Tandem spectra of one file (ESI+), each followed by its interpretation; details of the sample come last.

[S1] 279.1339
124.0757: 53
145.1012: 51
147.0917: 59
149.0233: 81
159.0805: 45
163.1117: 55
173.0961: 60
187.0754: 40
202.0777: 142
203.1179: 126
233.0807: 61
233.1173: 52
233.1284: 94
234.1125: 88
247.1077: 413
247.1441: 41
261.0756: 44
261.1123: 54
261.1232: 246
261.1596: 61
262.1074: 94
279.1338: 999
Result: Composition C14H19N2O4+; not identified further. Possibly formed in the source. (p = 0.91). RT 3.1 min.
Peak assignments: 124.0757 = C7H10NO+ | 145.1012 = C11H13+ | 147.0917 = C9H11N2+ | 149.0233 = C8H5O3+ | 159.0805 = C11H11O+ | 163.1117 = C11H15O+ | 173.0961 = C12H13O+ | 187.0754 = C12H11O2+ (C2H8N2O2 lost) | 203.1179 = C12H15N2O+ (C2H4O3 lost) | 233.0807 = C13H13O4+ (CH6N2 lost) | 233.1284 = C13H17N2O2+ (CH2O2 lost) | 234.1125 = C13H16NO3+ (CH3NO lost) | 247.1077 = C13H15N2O3+ (CH4O lost) | 261.1232 = C14H17N2O3+ (H2O lost) | 262.1074 = C14H16NO4+ (NH3 lost) | 279.1338 = C14H19N2O4+ precursor

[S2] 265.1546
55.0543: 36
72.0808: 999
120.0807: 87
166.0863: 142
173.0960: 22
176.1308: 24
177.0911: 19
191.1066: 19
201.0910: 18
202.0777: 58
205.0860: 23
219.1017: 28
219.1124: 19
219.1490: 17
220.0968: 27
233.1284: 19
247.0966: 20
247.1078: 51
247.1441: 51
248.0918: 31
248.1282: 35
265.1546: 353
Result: Ion C14H21N2O3+, likely [M+H]+ of C14H20N2O3; structure open. Likely class: Carboxylic acids and derivatives. (p = 0.96). RT 3.1 min.
Peak assignments: 72.0808 = C4H10N+ | 120.0807 = C8H10N+ | 166.0863 = C9H12NO2+ (C5H9NO lost) | 247.1441 = C14H19N2O2+ (H2O lost) | 265.1546 = C14H21N2O3+ precursor
Structure candidates for C14H20N2O3 [M+H]+, most likely first: Valylphenylalanine, CC(C)C(N)C(=O)NC(Cc1ccccc1)C(=O)O, p=0.24 | not listed, p=0.76

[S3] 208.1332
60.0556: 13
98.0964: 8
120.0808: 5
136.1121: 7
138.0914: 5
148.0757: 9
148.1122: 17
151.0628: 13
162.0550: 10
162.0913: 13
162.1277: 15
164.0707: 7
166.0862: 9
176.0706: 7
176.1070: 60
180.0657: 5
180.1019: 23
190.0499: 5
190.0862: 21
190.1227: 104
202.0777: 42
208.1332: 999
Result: Composition C12H18NO2+; not identified further. (p = 1.00). RT 3.1 min.
Peak assignments: 98.0964 = C6H12N+ | 120.0808 = C8H10N+ (C4H8O2 lost) | 136.1121 = C9H14N+ (C3H4O2 lost) | 138.0914 = C8H12NO+ (C4H6O lost) | 148.0757 = C9H10NO+ (C3H8O lost) | 148.1122 = C10H14N+ (C2H4O2 lost) | 151.0628 = C8H9NO2+• | 162.0913 = C10H12NO+ (C2H6O lost) | 162.1277 = C11H16N+ (CH2O2 lost) | 164.0707 = C9H10NO2+ (C3H8 lost) | 166.0862 = C9H12NO2+ (C3H6 lost) | 176.1070 = C11H14NO+ (CH4O lost) | 180.1019 = C10H14NO2+ (C2H4 lost) | 190.1227 = C12H16NO+ (H2O lost) | 208.1332 = C12H18NO2+ precursor

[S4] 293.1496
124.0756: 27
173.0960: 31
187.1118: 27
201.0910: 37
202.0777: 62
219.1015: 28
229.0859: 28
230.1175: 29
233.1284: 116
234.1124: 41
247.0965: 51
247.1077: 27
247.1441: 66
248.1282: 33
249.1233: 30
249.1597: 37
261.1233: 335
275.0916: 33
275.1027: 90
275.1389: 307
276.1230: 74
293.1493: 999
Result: Composition C15H21N2O4+; not identified further. (p = 0.97). RT 3.2 min.
Peak assignments: 124.0756 = C7H10NO+ | 173.0960 = C12H13O+ | 187.1118 = C13H15O+ | 201.0910 = C13H13O2+ (C2H8N2O2 lost) | 219.1015 = C13H15O3+ (C2H6N2O lost) | 229.0859 = C14H13O3+ (CH8N2O lost) | 230.1175 = C14H16NO2+ (CH5NO2 lost) | 233.1284 = C13H17N2O2+ (C2H4O2 lost) | 234.1124 = C13H16NO3+ (C2H5NO lost) | 247.0965 = C14H15O4+ (CH6N2 lost) | 247.1077 = C13H15N2O3+ (C2H6O lost) | 247.1441 = C14H19N2O2+ (CH2O2 lost) | 248.1282 = C14H18NO3+ (CH3NO lost) | 249.1233 = C13H17N2O3+ (C2H4O lost) | 249.1597 = C14H21N2O2+ (CO2 lost) | 261.1233 = C14H17N2O3+ (CH4O lost) | 275.1389 = C15H19N2O3+ (H2O lost) | 276.1230 = C15H18NO4+ (NH3 lost) | 293.1493 = C15H21N2O4+ precursor

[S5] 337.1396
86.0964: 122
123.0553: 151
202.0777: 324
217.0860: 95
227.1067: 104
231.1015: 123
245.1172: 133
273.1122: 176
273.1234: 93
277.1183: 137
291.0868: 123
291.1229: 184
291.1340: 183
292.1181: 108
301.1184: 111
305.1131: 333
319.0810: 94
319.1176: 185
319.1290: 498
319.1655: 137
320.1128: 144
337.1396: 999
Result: Tentative composition C16H21N2O6+. (p = 0.75). RT 3.2 min.
Peak assignments: 86.0964 = C5H12N+ | 123.0553 = C6H7N2O+ | 217.0860 = C13H13O3+ | 227.1067 = C15H15O2+ | 231.1015 = C14H15O3+ | 245.1172 = C15H17O3+ (CH4N2O3 lost) | 273.1234 = C15H17N2O3+ (CH2O2 + H2O lost) | 277.1183 = C14H17N2O4+ (C2H4O2 lost) | 291.0868 = C15H15O6+ (CH6N2 lost) | 291.1340 = C15H19N2O4+ (CH2O2 lost) | 292.1181 = C15H18NO5+ (CH3NO lost) | 301.1184 = C16H17N2O4+ (2 H2O lost) | 305.1131 = C15H17N2O5+ (CH4O lost) | 319.1290 = C16H19N2O5+ (H2O lost) | 320.1128 = C16H18NO6+ (NH3 lost) | 337.1396 = C16H21N2O6+ precursor

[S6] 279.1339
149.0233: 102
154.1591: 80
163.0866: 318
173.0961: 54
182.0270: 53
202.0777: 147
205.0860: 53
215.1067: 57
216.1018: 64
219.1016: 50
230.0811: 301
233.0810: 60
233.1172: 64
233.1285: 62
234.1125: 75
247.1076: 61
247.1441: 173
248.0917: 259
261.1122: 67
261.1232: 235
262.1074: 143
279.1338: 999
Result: Tentative composition C14H19N2O4+. Possibly formed in the source. (p = 0.82). RT 3.2 min.
Peak assignments: 149.0233 = C8H5O3+ | 163.0866 = C9H11N2O+ | 173.0961 = C12H13O+ | 205.0860 = C12H13O3+ (C2H6N2O lost) | 216.1018 = C13H14NO2+ (CH5NO2 lost) | 219.1016 = C13H15O3+ (CH4N2O lost) | 230.0811 = C13H12NO3+ (CH7NO lost) | 233.0810 = C13H13O4+ (CH6N2 lost) | 233.1285 = C13H17N2O2+ (CH2O2 lost) | 234.1125 = C13H16NO3+ (CH3NO lost) | 247.1076 = C13H15N2O3+ (CH4O lost) | 248.0917 = C13H14NO4+ (CH5N lost) | 261.1232 = C14H17N2O3+ (H2O lost) | 262.1074 = C14H16NO4+ (NH3 lost) | 279.1338 = C14H19N2O4+ precursor

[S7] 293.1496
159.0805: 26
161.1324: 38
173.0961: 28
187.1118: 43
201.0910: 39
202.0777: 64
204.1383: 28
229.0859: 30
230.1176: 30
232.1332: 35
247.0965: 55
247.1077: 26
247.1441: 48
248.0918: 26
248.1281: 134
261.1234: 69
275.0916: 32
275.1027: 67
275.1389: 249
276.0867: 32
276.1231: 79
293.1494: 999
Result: Ion C15H21N2O4+, likely [M+H]+ of C15H20N2O4; structure open. (p = 0.80). RT 3.3 min.
Peak assignments: 159.0805 = C11H11O+ | 161.1324 = C12H17+ | 173.0961 = C12H13O+ | 187.1118 = C13H15O+ | 201.0910 = C13H13O2+ (C2H8N2O2 lost) | 204.1383 = C13H18NO+ (C2H3NO3 lost) | 229.0859 = C14H13O3+ (CH8N2O lost) | 230.1176 = C14H16NO2+ (CH5NO2 lost) | 232.1332 = C14H18NO2+ (CH3NO2 lost) | 247.0965 = C14H15O4+ (CH6N2 lost) | 247.1077 = C13H15N2O3+ (C2H6O lost) | 247.1441 = C14H19N2O2+ (CH2O2 lost) | 248.0918 = C13H14NO4+ (C2H7N lost) | 248.1281 = C14H18NO3+ (CH3NO lost) | 261.1234 = C14H17N2O3+ (CH4O lost) | 275.1389 = C15H19N2O3+ (H2O lost) | 276.1231 = C15H18NO4+ (NH3 lost) | 293.1494 = C15H21N2O4+ precursor
Structure candidates for C15H20N2O4 [M+H]+, most likely first: Bripiodionen, CC(C)C1OC(=C2C(=O)C(CC(N)=O)N=C2O)C=CC1C, p=0.14 | Epiderstatin, CC1CC(C)C(O)=NC1=CC(=O)CC1CC(=O)N=C(O)C1, p=0.09 | not listed, p=0.77

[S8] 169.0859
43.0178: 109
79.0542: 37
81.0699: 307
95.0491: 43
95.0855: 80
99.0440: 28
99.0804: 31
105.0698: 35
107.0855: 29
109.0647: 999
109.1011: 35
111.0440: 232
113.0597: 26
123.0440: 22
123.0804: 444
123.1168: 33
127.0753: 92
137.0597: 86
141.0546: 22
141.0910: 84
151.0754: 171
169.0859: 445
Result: Level 3: related to the [M+H-H2O]+ ion of Vanylglycol, COc1cc(C(O)CO)ccc1O, with +H2 (+2.0157 Da). Ion formula C9H13O3+. The link is tentative. RT 3.3 min.
Peak assignments: 79.0542 = C6H7+ (C3H6O3 lost) | 81.0699 = C6H9+ (C3H4O3 lost) | 95.0491 = C6H7O+ (C3H6O2 lost) | 109.0647 = C7H9O+ (C2H4O2 lost) | 111.0440 = C6H7O2+ (C3H6O lost) | 113.0597 = C6H9O2+ (C3H4O lost) | 127.0753 = C7H11O2+ (C2H2O lost) | 137.0597 = C8H9O2+ (CH4O lost) | 151.0754 = C9H11O2+ (H2O lost) | 169.0859 = C9H13O3+ precursor

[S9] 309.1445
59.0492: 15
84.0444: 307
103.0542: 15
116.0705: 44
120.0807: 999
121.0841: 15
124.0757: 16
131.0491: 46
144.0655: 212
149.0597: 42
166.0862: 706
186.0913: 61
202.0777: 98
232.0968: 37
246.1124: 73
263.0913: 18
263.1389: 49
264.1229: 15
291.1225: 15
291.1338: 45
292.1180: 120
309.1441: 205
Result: Ion C15H21N2O5+, likely [M+H]+ of C15H20N2O5; structure open. Likely class: Carboxylic acids and derivatives. (p = 0.99). RT 3.3 min.
Peak assignments: 84.0444 = C4H6NO+ | 116.0705 = C5H10NO2+ | 120.0807 = C8H10N+ | 131.0491 = C9H7O+ | 144.0655 = C6H10NO3+ | 149.0597 = C9H9O2+ | 166.0862 = C9H12NO2+ | 186.0913 = C12H12NO+ | 246.1124 = C14H16NO3+ (CH5NO2 lost) | 263.1389 = C14H19N2O3+ (CH2O2 lost) | 291.1338 = C15H19N2O4+ (H2O lost) | 292.1180 = C15H18NO5+ (NH3 lost) | 309.1441 = C15H21N2O5+ precursor
Structure candidates for C15H20N2O5 [M+H]+, most likely first: COC(=O)C(N)CCC(=O)NC(Cc1ccccc1)C(=O)O (in silico), p=0.16 | not listed, p=0.84

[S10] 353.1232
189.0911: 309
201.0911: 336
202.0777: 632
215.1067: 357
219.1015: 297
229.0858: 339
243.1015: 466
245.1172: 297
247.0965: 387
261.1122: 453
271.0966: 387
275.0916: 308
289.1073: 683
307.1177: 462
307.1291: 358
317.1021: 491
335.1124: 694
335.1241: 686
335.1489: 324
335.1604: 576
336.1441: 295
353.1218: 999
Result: Ion C17H21O8+, likely [M+H]+ of C17H20O8; structure open. (p = 0.91). RT 3.4 min.
Peak assignments: 189.0911 = C12H13O2+ | 201.0911 = C13H13O2+ | 215.1067 = C14H15O2+ | 219.1015 = C13H15O3+ | 229.0858 = C14H13O3+ | 243.1015 = C15H15O3+ | 245.1172 = C15H17O3+ | 247.0965 = C14H15O4+ | 261.1122 = C15H17O4+ (C2H4O4 lost) | 271.0966 = C16H15O4+ (CH6O4 lost) | 275.0916 = C15H15O5+ (C2H6O3 lost) | 289.1073 = C16H17O5+ (CH2O2 + H2O lost) | 307.1177 = C16H19O6+ (CH2O2 lost) | 317.1021 = C17H17O6+ (2 H2O lost) | 335.1124 = C17H19O7+ (H2O lost) | 353.1218 = C17H21O8+ precursor

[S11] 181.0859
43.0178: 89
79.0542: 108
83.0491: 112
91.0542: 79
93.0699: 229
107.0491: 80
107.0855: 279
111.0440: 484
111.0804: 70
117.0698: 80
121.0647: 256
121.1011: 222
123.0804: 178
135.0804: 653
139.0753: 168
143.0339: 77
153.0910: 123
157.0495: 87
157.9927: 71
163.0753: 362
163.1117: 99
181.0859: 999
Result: Composition C10H13O3+; not identified further. (p = 1.00). RT 3.4 min.
Peak assignments: 43.0178 = C2H3O+ | 79.0542 = C6H7+ | 83.0491 = C5H7O+ (C5H6O2 lost) | 91.0542 = C7H7+ (C3H6O3 lost) | 93.0699 = C7H9+ (C3H4O3 lost) | 107.0491 = C7H7O+ (C3H6O2 lost) | 107.0855 = C8H11+ (C2H2O3 lost) | 111.0440 = C6H7O2+ (C4H6O lost) | 111.0804 = C7H11O+ (C3H2O2 lost) | 117.0698 = C9H9+ (CH2O2 + H2O lost) | 121.0647 = C8H9O+ (C2H4O2 lost) | 135.0804 = C9H11O+ (CH2O2 lost) | 139.0753 = C8H11O2+ (C2H2O lost) | 153.0910 = C9H13O2+ (CO lost) | 163.0753 = C10H11O2+ (H2O lost) | 181.0859 = C10H13O3+ precursor

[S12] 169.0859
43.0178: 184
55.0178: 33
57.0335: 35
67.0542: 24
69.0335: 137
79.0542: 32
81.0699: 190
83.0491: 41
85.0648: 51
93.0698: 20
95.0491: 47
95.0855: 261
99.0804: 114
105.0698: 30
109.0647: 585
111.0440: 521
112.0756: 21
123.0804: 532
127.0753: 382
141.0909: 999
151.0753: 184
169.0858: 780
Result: Unassigned. RT 3.4 min.

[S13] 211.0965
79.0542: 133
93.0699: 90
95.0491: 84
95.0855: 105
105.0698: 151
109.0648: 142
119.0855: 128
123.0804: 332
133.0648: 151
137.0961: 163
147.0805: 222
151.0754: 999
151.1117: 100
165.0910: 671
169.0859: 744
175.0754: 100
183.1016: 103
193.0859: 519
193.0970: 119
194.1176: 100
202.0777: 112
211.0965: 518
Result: Ion C11H15O4+, likely [M+H]+ of C11H14O4; structure open. (p = 0.79). RT 3.4 min.
Peak assignments: 79.0542 = C6H7+ | 93.0699 = C7H9+ | 95.0491 = C6H7O+ | 95.0855 = C7H11+ | 105.0698 = C8H9+ | 109.0648 = C7H9O+ | 119.0855 = C9H11+ (C2H4O4 lost) | 133.0648 = C9H9O+ (C2H6O3 lost) | 147.0805 = C10H11O+ (CH2O2 + H2O lost) | 151.0754 = C9H11O2+ (C2H4O2 lost) | 165.0910 = C10H13O2+ (CH2O2 lost) | 169.0859 = C9H13O3+ (C2H2O lost) | 175.0754 = C11H11O2+ (2 H2O lost) | 183.1016 = C10H15O3+ (CO lost) | 193.0859 = C11H13O3+ (H2O lost) | 211.0965 = C11H15O4+ precursor

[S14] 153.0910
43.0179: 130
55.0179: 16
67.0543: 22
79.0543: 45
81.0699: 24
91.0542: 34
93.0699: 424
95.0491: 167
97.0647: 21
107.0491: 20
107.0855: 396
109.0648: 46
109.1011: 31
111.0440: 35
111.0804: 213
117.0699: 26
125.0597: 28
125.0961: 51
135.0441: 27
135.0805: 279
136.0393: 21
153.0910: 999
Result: Composition C9H13O2+; not identified further. (p = 1.00). RT 3.4 min.
Peak assignments: 43.0179 = C2H3O+ | 67.0543 = C5H7+ (C4H6O2 lost) | 79.0543 = C6H7+ (C3H6O2 lost) | 81.0699 = C6H9+ (C3H4O2 lost) | 91.0542 = C7H7+ (C2H6O2 lost) | 93.0699 = C7H9+ (C2H4O2 lost) | 95.0491 = C6H7O+ (C3H6O lost) | 97.0647 = C6H9O+ (C3H4O lost) | 107.0491 = C7H7O+ (C2H6O lost) | 107.0855 = C8H11+ (CH2O2 lost) | 109.0648 = C7H9O+ (C2H4O lost) | 109.1011 = C8H13+ (CO2 lost) | 111.0440 = C6H7O2+ (C3H6 lost) | 111.0804 = C7H11O+ (C2H2O lost) | 117.0699 = C9H9+ (2 H2O lost) | 125.0597 = C7H9O2+ (C2H4 lost) | 125.0961 = C8H13O+ (CO lost) | 135.0805 = C9H11O+ (H2O lost) | 153.0910 = C9H13O2+ precursor

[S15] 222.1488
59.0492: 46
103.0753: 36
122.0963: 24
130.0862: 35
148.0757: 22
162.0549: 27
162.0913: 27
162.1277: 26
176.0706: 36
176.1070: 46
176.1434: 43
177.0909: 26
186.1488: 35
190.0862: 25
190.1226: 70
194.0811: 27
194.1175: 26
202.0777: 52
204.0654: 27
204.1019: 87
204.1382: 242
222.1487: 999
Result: Composition C13H20NO2+; not identified further. (p = 0.99). RT 3.5 min.
Peak assignments: 59.0492 = C3H7O+ | 103.0753 = C5H11O2+ | 122.0963 = C8H12N+ | 130.0862 = C6H12NO2+ (C7H8 lost) | 148.0757 = C9H10NO+ (C4H10O lost) | 162.0913 = C10H12NO+ (C3H8O lost) | 162.1277 = C11H16N+ (C2H4O2 lost) | 176.1070 = C11H14NO+ (C2H6O lost) | 176.1434 = C12H18N+ (CH2O2 lost) | 177.0909 = C11H13O2+ (C2H7N lost) | 190.1226 = C12H16NO+ (CH4O lost) | 194.1175 = C11H16NO2+ (C2H4 lost) | 204.1382 = C13H18NO+ (H2O lost) | 222.1487 = C13H20NO2+ precursor

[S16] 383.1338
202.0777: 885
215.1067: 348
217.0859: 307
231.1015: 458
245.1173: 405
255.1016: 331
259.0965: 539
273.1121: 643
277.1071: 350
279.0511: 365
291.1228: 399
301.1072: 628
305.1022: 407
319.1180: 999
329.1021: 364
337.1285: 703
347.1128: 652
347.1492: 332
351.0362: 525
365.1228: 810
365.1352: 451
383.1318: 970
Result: Composition C18H23O9+; not identified further. (p = 1.00). RT 3.5 min.
Peak assignments: 215.1067 = C14H15O2+ | 217.0859 = C13H13O3+ | 231.1015 = C14H15O3+ | 245.1173 = C15H17O3+ | 255.1016 = C16H15O3+ | 259.0965 = C15H15O4+ | 273.1121 = C16H17O4+ | 277.1071 = C15H17O5+ | 291.1228 = C16H19O5+ (C2H4O4 lost) | 301.1072 = C17H17O5+ (CH6O4 lost) | 305.1022 = C16H17O6+ (C2H6O3 lost) | 319.1180 = C17H19O6+ (CH2O2 + H2O lost) | 329.1021 = C18H17O6+ (3 H2O lost) | 337.1285 = C17H21O7+ (CH2O2 lost) | 347.1128 = C18H19O7+ (2 H2O lost) | 365.1228 = C18H21O8+ (H2O lost) | 383.1318 = C18H23O9+ precursor

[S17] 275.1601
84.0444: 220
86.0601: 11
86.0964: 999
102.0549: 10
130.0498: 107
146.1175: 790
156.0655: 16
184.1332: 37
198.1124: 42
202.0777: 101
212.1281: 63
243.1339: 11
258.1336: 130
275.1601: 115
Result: Level 3: related to the [M+H]+ ion of gamma-Glutamylleucine, CC(C)CC(NC(=O)CCC(N)C(=O)O)C(=O)O, with +CH2 (+14.0157 Da). Ion C12H23N2O5+, neutral C12H22N2O5. Probably one more CH2 (methylated form or homolog); the site is not known. RT 3.5 min.
Peak assignments: 84.0444 = C4H6NO+ | 86.0601 = C4H8NO+ | 86.0964 = C5H12N+ | 102.0549 = C4H8NO2+ | 130.0498 = C5H8NO3+ | 146.1175 = C7H16NO2+ | 156.0655 = C7H10NO3+ | 184.1332 = C10H18NO2+ (C2H5NO3 lost) | 198.1124 = C10H16NO3+ (C2H7NO2 lost) | 212.1281 = C11H18NO3+ (CH5NO2 lost) | 243.1339 = C11H19N2O4+ (CH4O lost) | 258.1336 = C12H20NO5+ (NH3 lost) | 275.1601 = C12H23N2O5+ precursor

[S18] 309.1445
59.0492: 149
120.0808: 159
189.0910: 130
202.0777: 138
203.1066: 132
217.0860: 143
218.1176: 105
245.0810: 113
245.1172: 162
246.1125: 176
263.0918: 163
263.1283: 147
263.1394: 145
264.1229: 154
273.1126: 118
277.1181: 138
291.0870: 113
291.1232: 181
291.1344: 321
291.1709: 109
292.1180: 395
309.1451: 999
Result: Composition C15H21N2O5+; not identified further. (p = 0.99). RT 3.5 min.
Peak assignments: 59.0492 = C3H7O+ | 120.0808 = C8H10N+ | 189.0910 = C12H13O2+ | 203.1066 = C13H15O2+ | 217.0860 = C13H13O3+ (C2H8N2O2 lost) | 218.1176 = C13H16NO2+ (C2H5NO3 lost) | 245.0810 = C14H13O4+ (CH8N2O lost) | 246.1125 = C14H16NO3+ (CH5NO2 lost) | 263.0918 = C14H15O5+ (CH6N2 lost) | 263.1394 = C14H19N2O3+ (CH2O2 lost) | 264.1229 = C14H18NO4+ (CH3NO lost) | 277.1181 = C14H17N2O4+ (CH4O lost) | 291.1344 = C15H19N2O4+ (H2O lost) | 292.1180 = C15H18NO5+ (NH3 lost) | 309.1451 = C15H21N2O5+ precursor

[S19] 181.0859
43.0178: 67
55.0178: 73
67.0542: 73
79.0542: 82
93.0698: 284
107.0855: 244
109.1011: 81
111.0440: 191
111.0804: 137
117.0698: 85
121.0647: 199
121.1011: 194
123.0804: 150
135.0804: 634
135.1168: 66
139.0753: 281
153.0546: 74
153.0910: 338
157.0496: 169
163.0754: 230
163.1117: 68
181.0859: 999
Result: Composition C10H13O3+; not identified further. (p = 1.00). RT 3.6 min.
Peak assignments: 43.0178 = C2H3O+ | 55.0178 = C3H3O+ | 67.0542 = C5H7+ | 79.0542 = C6H7+ | 93.0698 = C7H9+ (C3H4O3 lost) | 107.0855 = C8H11+ (C2H2O3 lost) | 109.1011 = C8H13+ (C2O3 lost) | 111.0440 = C6H7O2+ (C4H6O lost) | 111.0804 = C7H11O+ (C3H2O2 lost) | 117.0698 = C9H9+ (CH2O2 + H2O lost) | 121.0647 = C8H9O+ (C2H4O2 lost) | 135.0804 = C9H11O+ (CH2O2 lost) | 139.0753 = C8H11O2+ (C2H2O lost) | 153.0546 = C8H9O3+ (C2H4 lost) | 153.0910 = C9H13O2+ (CO lost) | 163.0754 = C10H11O2+ (H2O lost) | 181.0859 = C10H13O3+ precursor

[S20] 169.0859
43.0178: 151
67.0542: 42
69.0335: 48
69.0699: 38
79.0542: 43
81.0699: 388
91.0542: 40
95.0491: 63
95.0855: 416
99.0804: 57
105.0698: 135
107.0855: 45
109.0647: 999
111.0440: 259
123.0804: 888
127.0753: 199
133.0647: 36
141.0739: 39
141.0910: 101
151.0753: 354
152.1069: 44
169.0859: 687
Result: Composition C9H13O3+; not identified further. (p = 1.00). RT 3.6 min.
Peak assignments: 43.0178 = C2H3O+ | 67.0542 = C5H7+ | 69.0335 = C4H5O+ | 79.0542 = C6H7+ (C3H6O3 lost) | 81.0699 = C6H9+ (C3H4O3 lost) | 91.0542 = C7H7+ (C2H6O3 lost) | 95.0491 = C6H7O+ (C3H6O2 lost) | 95.0855 = C7H11+ (C2H2O3 lost) | 99.0804 = C6H11O+ (C3H2O2 lost) | 105.0698 = C8H9+ (CH2O2 + H2O lost) | 107.0855 = C8H11+ (CH2O3 lost) | 109.0647 = C7H9O+ (C2H4O2 lost) | 111.0440 = C6H7O2+ (C3H6O lost) | 127.0753 = C7H11O2+ (C2H2O lost) | 141.0910 = C8H13O2+ (CO lost) | 151.0753 = C9H11O2+ (H2O lost) | 169.0859 = C9H13O3+ precursor

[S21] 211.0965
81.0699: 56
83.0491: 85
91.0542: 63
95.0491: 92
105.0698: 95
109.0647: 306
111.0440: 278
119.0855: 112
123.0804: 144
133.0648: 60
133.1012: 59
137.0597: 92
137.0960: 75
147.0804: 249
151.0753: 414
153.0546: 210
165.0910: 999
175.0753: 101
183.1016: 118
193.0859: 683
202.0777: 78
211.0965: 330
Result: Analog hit: artemisinin | CC1CCC2C(C)C(=O)OC3OC4(C)CCC1C32OO4 | [M+H-H2O]+ | delta -54.0470 | -C4H6. That gives C11H15O4+. The link is tentative. RT 3.6 min.
Peak assignments: 81.0699 = C6H9+ | 91.0542 = C7H7+ | 95.0491 = C6H7O+ | 105.0698 = C8H9+ | 109.0647 = C7H9O+ | 111.0440 = C6H7O2+ | 119.0855 = C9H11+ (C2H4O4 lost) | 133.0648 = C9H9O+ (C2H6O3 lost) | 133.1012 = C10H13+ (CH2O4 lost) | 137.0597 = C8H9O2+ (C3H6O2 lost) | 147.0804 = C10H11O+ (CH2O2 + H2O lost) | 151.0753 = C9H11O2+ (C2H4O2 lost) | 153.0546 = C8H9O3+ (C3H6O lost) | 165.0910 = C10H13O2+ (CH2O2 lost) | 175.0753 = C11H11O2+ (2 H2O lost) | 183.1016 = C10H15O3+ (CO lost) | 193.0859 = C11H13O3+ (H2O lost) | 211.0965 = C11H15O4+ precursor

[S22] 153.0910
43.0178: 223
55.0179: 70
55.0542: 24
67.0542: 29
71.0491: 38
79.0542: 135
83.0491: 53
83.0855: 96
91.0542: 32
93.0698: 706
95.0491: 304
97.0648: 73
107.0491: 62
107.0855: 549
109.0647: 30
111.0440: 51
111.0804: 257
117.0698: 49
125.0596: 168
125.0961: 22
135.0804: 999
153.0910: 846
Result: Composition C9H13O2+; not identified further. (p = 1.00). RT 3.6 min.
Peak assignments: 43.0178 = C2H3O+ | 55.0179 = C3H3O+ (C6H10O lost) | 79.0542 = C6H7+ (C3H6O2 lost) | 83.0491 = C5H7O+ (C4H6O lost) | 83.0855 = C6H11+ (C3H2O2 lost) | 93.0698 = C7H9+ (C2H4O2 lost) | 95.0491 = C6H7O+ (C3H6O lost) | 97.0648 = C6H9O+ (C3H4O lost) | 107.0491 = C7H7O+ (C2H6O lost) | 107.0855 = C8H11+ (CH2O2 lost) | 111.0440 = C6H7O2+ (C3H6 lost) | 111.0804 = C7H11O+ (C2H2O lost) | 117.0698 = C9H9+ (2 H2O lost) | 125.0596 = C7H9O2+ (C2H4 lost) | 135.0804 = C9H11O+ (H2O lost) | 153.0910 = C9H13O2+ precursor

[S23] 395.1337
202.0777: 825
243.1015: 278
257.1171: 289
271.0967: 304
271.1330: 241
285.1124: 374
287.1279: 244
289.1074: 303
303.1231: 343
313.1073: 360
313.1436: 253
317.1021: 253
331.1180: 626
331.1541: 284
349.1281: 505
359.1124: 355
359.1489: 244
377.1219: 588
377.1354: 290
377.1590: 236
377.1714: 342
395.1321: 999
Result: Composition C19H23O9+; not identified further. (p = 0.99). RT 3.7 min.
Peak assignments: 243.1015 = C15H15O3+ | 257.1171 = C16H17O3+ | 271.0967 = C16H15O4+ | 271.1330 = C17H19O3+ | 285.1124 = C17H17O4+ | 287.1279 = C17H19O4+ | 289.1074 = C16H17O5+ | 303.1231 = C17H19O5+ (C2H4O4 lost) | 313.1073 = C18H17O5+ (CH6O4 lost) | 317.1021 = C17H17O6+ (C2H6O3 lost) | 331.1180 = C18H19O6+ (CH2O2 + H2O lost) | 349.1281 = C18H21O7+ (CH2O2 lost) | 359.1124 = C19H19O7+ (2 H2O lost) | 377.1219 = C19H21O8+ (H2O lost) | 395.1321 = C19H23O9+ precursor

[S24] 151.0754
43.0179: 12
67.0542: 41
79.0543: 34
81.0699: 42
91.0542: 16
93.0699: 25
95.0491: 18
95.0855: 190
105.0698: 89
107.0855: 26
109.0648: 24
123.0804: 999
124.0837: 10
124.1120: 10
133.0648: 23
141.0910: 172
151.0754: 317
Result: Composition C9H11O2+; not identified further. (p = 1.00). RT 3.7 min.
Peak assignments: 67.0542 = C5H7+ (C4H4O2 lost) | 81.0699 = C6H9+ (C3H2O2 lost) | 95.0855 = C7H11+ (C2O2 lost) | 105.0698 = C8H9+ (CH2O2 lost) | 151.0754 = C9H11O2+ precursor

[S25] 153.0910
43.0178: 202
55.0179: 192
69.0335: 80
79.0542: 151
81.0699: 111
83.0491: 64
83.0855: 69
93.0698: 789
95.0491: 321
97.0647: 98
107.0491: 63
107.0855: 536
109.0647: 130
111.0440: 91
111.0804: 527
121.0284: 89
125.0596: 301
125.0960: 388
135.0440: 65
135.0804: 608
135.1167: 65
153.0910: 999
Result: Composition C9H13O2+; not identified further. Possibly formed in the source. (p = 1.00). RT 3.8 min.
Peak assignments: 43.0178 = C2H3O+ | 55.0179 = C3H3O+ (C6H10O lost) | 69.0335 = C4H5O+ (C5H8O lost) | 79.0542 = C6H7+ (C3H6O2 lost) | 81.0699 = C6H9+ (C3H4O2 lost) | 83.0491 = C5H7O+ (C4H6O lost) | 83.0855 = C6H11+ (C3H2O2 lost) | 93.0698 = C7H9+ (C2H4O2 lost) | 95.0491 = C6H7O+ (C3H6O lost) | 97.0647 = C6H9O+ (C3H4O lost) | 107.0491 = C7H7O+ (C2H6O lost) | 107.0855 = C8H11+ (CH2O2 lost) | 109.0647 = C7H9O+ (C2H4O lost) | 111.0440 = C6H7O2+ (C3H6 lost) | 111.0804 = C7H11O+ (C2H2O lost) | 125.0596 = C7H9O2+ (C2H4 lost) | 125.0960 = C8H13O+ (CO lost) | 135.0804 = C9H11O+ (H2O lost) | 153.0910 = C9H13O2+ precursor

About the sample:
Mass spectrometer: Orbitrap Exploris 120
Preparation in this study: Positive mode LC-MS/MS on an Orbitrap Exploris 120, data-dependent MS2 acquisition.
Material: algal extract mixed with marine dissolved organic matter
Method: positive mode, MS2, Orbitrap Exploris 120
Title: DOM Interlab LCMS Study - Lab 19
